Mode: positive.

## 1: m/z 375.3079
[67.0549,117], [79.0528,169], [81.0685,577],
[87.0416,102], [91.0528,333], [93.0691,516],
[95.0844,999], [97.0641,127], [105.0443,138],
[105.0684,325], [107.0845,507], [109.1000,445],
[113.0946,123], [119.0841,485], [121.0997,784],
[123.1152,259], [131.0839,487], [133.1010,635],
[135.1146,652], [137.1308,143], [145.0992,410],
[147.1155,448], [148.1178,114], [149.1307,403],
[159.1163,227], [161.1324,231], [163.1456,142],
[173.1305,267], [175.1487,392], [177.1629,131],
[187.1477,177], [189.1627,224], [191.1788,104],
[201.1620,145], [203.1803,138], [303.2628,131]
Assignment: Likely formula C21H42O5 ([M+H]+, ion C21H43O5+). Confidence 0.93. RT 345 s.
Fragment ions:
203.1803: C15H23+
201.1620: C15H21+
191.1788: C14H23+
189.1627: C14H21+
187.1477: C14H19+
177.1629: C13H21+
175.1487: C13H19+
173.1305: C13H17+
161.1324: C12H17+
159.1163: C12H15+
149.1307: C11H17+
147.1155: C11H15+
145.0992: C11H13+
137.1308: C10H17+
133.1010: C10H13+
131.0839: C10H11+
123.1152: C9H15+
121.0997: C9H13+
119.0841: C9H11+
113.0946: C7H13O+
109.1000: C8H13+
107.0845: C8H11+
105.0684: C8H9+
97.0641: C6H9O+
95.0844: C7H11+
93.0691: C7H9+
91.0528: C7H7+
81.0685: C6H9+
79.0528: C6H7+
67.0549: C5H7+

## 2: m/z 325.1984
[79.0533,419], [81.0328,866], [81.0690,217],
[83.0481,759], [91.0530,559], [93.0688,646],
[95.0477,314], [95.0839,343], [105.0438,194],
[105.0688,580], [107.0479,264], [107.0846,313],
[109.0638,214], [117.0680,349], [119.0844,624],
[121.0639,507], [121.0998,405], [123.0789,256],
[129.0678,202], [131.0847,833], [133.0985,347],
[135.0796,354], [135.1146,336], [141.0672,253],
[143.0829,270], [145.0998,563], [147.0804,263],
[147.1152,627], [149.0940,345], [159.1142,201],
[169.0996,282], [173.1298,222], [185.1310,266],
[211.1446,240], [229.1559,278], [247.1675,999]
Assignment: Composition C18H29O5+; not identified further. Confidence 0.93. RT 348 s.
Fragment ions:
247.1675: C16H23O2+ loss of C2H6O3
229.1559: C16H21O+ loss of C2H8O4
169.0996: C13H13+
149.0940: C10H13O+
147.1152: C11H15+
147.0804: C10H11O+
145.0998: C11H13+
135.0796: C9H11O+
131.0847: C10H11+
129.0678: C10H9+
123.0789: C8H11O+
121.0998: C9H13+
121.0639: C8H9O+
119.0844: C9H11+
117.0680: C9H9+
109.0638: C7H9O+
107.0846: C8H11+
107.0479: C7H7O+
105.0688: C8H9+
95.0839: C7H11+
95.0477: C6H7O+
93.0688: C7H9+
91.0530: C7H7+
83.0481: C5H7O+
81.0690: C6H9+
81.0328: C5H5O+
79.0533: C6H7+

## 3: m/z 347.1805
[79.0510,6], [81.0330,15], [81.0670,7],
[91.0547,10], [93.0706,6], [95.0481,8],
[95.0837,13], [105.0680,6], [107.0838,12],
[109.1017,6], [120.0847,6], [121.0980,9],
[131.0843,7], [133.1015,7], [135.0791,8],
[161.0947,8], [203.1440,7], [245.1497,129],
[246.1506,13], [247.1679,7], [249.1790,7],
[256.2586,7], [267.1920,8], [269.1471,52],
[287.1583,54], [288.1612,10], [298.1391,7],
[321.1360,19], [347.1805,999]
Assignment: Composition C18H28NaO5+; not identified further. This ion alone may not settle the call. Confidence 0.90. RT 350 s.
Fragment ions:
347.1805: precursor
287.1583: C16H24NaO3+ loss of C2H4O2
245.1497: C14H22NaO2+
203.1440: C14H19O+
133.1015: C10H13+
109.1017: C8H13+
93.0706: C7H9+
91.0547: C7H7+
81.0330: C5H5O+

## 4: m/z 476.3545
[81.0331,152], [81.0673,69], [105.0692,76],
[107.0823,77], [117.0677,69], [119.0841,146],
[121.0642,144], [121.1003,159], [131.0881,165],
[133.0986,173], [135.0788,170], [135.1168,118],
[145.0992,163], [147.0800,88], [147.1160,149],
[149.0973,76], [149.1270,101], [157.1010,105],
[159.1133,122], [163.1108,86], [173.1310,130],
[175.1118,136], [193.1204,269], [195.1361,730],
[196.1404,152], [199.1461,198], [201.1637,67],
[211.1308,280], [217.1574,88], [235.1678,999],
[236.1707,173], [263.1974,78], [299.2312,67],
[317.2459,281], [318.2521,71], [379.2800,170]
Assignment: No annotation. RT 375 s.

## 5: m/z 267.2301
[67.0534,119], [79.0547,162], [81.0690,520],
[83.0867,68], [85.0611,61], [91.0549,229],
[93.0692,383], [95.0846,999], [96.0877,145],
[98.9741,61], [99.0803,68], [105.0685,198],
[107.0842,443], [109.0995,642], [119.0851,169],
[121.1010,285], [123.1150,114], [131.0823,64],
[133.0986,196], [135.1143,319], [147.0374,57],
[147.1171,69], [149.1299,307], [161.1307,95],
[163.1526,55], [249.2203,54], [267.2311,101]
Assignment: Composition C17H31O2+; not identified further. Confidence 0.99. RT 378 s.
Fragment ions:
267.2311: precursor
249.2203: C17H29O+ loss of H2O
123.1150: C9H15+
121.1010: C9H13+
119.0851: C9H11+
109.0995: C8H13+
107.0842: C8H11+
105.0685: C8H9+
99.0803: C6H11O+
95.0846: C7H11+
93.0692: C7H9+
91.0549: C7H7+
83.0867: C6H11+
81.0690: C6H9+
79.0547: C6H7+
67.0534: C5H7+

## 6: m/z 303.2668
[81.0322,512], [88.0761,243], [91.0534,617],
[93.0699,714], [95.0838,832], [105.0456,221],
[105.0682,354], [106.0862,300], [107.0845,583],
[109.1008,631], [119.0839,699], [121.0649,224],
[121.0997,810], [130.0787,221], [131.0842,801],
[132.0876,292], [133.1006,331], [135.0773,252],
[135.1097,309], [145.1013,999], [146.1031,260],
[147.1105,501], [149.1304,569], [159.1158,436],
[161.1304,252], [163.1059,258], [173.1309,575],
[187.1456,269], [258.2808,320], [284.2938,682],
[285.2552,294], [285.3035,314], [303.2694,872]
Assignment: Composition C21H35O+; not identified further. Confidence 0.99. RT 386 s.
Fragment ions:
303.2694: precursor
285.2552: C21H33+ loss of H2O
187.1456: C14H19+
173.1309: C13H17+
161.1304: C12H17+
159.1158: C12H15+
149.1304: C11H17+
145.1013: C11H13+
133.1006: C10H13+
131.0842: C10H11+
121.0997: C9H13+
121.0649: C8H9O+
119.0839: C9H11+
109.1008: C8H13+
107.0845: C8H11+
105.0682: C8H9+
95.0838: C7H11+
93.0699: C7H9+
91.0534: C7H7+
81.0322: C5H5O+

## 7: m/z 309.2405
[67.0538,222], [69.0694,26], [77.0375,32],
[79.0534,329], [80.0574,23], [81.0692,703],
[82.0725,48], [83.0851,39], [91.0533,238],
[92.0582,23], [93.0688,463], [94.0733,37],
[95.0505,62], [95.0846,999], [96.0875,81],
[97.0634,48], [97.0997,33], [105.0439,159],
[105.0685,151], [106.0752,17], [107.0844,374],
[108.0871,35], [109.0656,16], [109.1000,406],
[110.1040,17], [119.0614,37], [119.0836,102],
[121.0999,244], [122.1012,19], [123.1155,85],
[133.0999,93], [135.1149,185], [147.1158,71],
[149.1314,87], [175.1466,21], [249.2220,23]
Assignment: Composition C19H33O3+; not identified further. Confidence 1.00. RT 418 s.
Fragment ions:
149.1314: C11H17+
147.1158: C11H15+
135.1149: C10H15+
133.0999: C10H13+
123.1155: C9H15+
121.0999: C9H13+
119.0836: C9H11+
109.1000: C8H13+
107.0844: C8H11+
105.0685: C8H9+
97.0634: C6H9O+
95.0846: C7H11+
95.0505: C6H7O+
93.0688: C7H9+
91.0533: C7H7+
81.0692: C6H9+
79.0534: C6H7+
67.0538: C5H7+

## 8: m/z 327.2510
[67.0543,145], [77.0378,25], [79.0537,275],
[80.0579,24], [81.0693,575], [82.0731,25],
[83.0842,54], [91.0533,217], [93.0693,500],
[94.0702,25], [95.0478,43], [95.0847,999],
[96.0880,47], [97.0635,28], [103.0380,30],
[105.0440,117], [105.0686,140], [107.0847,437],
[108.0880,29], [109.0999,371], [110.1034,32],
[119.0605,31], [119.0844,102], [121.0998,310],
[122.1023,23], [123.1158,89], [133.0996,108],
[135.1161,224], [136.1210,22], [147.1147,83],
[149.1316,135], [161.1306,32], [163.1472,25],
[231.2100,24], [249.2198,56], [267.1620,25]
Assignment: Best ion formula, uncertain: C19H35O4+. This ion alone may not settle the call. Confidence 0.79. RT 419 s.
Fragment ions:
249.2198: C17H29O+ loss of C2H6O3
149.1316: C11H17+
147.1147: C11H15+
135.1161: C10H15+
133.0996: C10H13+
123.1158: C9H15+
121.0998: C9H13+
119.0844: C9H11+
109.0999: C8H13+
107.0847: C8H11+
105.0686: C8H9+
95.0847: C7H11+
95.0478: C6H7O+
93.0693: C7H9+
91.0533: C7H7+
83.0842: C6H11+
81.0693: C6H9+
79.0537: C6H7+
67.0543: C5H7+

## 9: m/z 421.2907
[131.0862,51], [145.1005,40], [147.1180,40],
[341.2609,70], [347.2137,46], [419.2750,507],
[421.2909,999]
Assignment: No confident match or formula. RT 423 s.

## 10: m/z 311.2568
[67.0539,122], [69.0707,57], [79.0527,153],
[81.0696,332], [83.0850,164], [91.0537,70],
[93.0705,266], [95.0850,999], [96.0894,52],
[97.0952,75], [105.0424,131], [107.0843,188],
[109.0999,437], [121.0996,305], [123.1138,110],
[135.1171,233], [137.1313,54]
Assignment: Composition C19H35O3+; not identified further. Confidence 1.00. RT 462 s.
Fragment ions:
137.1313: C10H17+
135.1171: C10H15+
121.0996: C9H13+
109.0999: C8H13+
107.0843: C8H11+
95.0850: C7H11+
93.0705: C7H9+
91.0537: C7H7+
83.0850: C6H11+
81.0696: C6H9+
79.0527: C6H7+
69.0707: C5H9+
67.0539: C5H7+

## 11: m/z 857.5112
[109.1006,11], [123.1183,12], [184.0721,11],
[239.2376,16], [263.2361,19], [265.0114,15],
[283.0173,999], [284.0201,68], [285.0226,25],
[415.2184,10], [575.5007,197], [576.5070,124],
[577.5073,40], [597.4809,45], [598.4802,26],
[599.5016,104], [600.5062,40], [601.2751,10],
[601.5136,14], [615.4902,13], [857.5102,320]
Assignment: Lipid PI 34:2 (C43H79O13P, [M+Na]+); chains and positions are not fixed. Confidence 0.98. RT 501 s.

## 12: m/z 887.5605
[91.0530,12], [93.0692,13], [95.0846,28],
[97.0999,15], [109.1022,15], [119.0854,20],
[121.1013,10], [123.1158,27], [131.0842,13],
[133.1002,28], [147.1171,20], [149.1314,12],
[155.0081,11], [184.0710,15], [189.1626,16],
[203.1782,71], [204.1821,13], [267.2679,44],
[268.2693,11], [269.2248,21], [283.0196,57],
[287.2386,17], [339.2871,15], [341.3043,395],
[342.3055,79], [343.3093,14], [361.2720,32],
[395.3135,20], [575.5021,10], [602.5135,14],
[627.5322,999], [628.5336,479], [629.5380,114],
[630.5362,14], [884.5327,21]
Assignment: Likely formula C47H83O13P ([M+H]+, ion C47H84O13P+). Class: Glycerophospholipids. Confidence 0.99. RT 516 s.
Fragment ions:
341.3043: C21H41O3+
283.0196: C8H12O9P+
267.2679: C18H35O+
203.1782: C15H23+

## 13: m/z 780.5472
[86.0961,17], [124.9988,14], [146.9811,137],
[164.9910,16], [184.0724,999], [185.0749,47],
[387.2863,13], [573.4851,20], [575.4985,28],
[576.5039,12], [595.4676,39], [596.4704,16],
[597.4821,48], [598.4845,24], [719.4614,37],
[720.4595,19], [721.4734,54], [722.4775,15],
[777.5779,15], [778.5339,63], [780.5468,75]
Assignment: Likely formula C44H78NO8P ([M+H]+, ion C44H79NO8P+). Confidence 0.96. RT 535 s.
Fragment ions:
780.5468: precursor
721.4734: C41H70O8P+ loss of C3H9N
184.0724: C5H15NO4P+

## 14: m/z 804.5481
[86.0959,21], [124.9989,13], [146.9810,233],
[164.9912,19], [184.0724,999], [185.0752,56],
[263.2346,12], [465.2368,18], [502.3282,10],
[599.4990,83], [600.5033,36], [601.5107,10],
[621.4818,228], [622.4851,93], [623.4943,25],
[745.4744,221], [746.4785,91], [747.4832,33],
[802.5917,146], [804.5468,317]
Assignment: Composition C44H80NNaO8P+; not identified further. Confidence 0.98. RT 548 s.
Fragment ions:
804.5468: precursor
745.4744: C41H71NaO8P+ loss of C3H9N
146.9810: C2H5NaO4P+

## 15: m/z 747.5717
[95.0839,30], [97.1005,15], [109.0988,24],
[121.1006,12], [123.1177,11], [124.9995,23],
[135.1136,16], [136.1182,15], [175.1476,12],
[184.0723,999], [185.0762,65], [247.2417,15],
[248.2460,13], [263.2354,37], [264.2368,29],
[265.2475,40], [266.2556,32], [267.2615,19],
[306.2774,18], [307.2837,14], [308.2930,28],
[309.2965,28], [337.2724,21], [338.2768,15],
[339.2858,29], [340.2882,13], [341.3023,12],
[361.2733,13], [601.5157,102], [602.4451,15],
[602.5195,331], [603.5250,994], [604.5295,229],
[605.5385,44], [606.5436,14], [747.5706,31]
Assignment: Unknown. RT 563 s.

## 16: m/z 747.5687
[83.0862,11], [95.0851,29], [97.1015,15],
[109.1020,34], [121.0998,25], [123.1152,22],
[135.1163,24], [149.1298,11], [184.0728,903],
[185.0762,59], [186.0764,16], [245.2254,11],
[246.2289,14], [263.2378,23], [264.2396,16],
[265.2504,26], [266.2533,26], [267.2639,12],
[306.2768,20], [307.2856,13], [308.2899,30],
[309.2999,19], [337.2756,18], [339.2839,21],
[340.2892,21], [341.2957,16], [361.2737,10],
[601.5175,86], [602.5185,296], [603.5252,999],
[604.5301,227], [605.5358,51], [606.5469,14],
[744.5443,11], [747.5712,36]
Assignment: No annotation. RT 564 s.

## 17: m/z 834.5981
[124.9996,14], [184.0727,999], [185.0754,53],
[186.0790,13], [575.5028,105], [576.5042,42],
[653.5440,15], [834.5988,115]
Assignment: phosphatidylcholine; PC 40:6; C48H84NO8P; [M+H]+. RT 578 s.
Fragment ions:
834.5988: precursor
575.5028: C37H67O4+
184.0727: C5H15NO4P+

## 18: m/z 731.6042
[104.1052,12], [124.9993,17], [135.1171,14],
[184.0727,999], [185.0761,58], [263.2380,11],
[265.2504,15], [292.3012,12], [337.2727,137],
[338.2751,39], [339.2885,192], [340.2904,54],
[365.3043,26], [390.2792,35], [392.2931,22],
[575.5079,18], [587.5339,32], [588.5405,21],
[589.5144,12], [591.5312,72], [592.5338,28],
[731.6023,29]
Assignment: SM 36:1;O2, C41H83N2O6P, [M+H]+; sphingomyelin by its class-specific fragments. Sum composition; the individual chains are not resolved. RT 592 s.
Fragment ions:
731.6023: precursor
184.0727: C5H15NO4P+

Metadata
Source given for the study: food metagenome
Mass spectrometer: maXis
Sample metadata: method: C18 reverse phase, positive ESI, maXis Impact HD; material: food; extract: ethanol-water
Project: GFOP - Food - Plate1-26;28
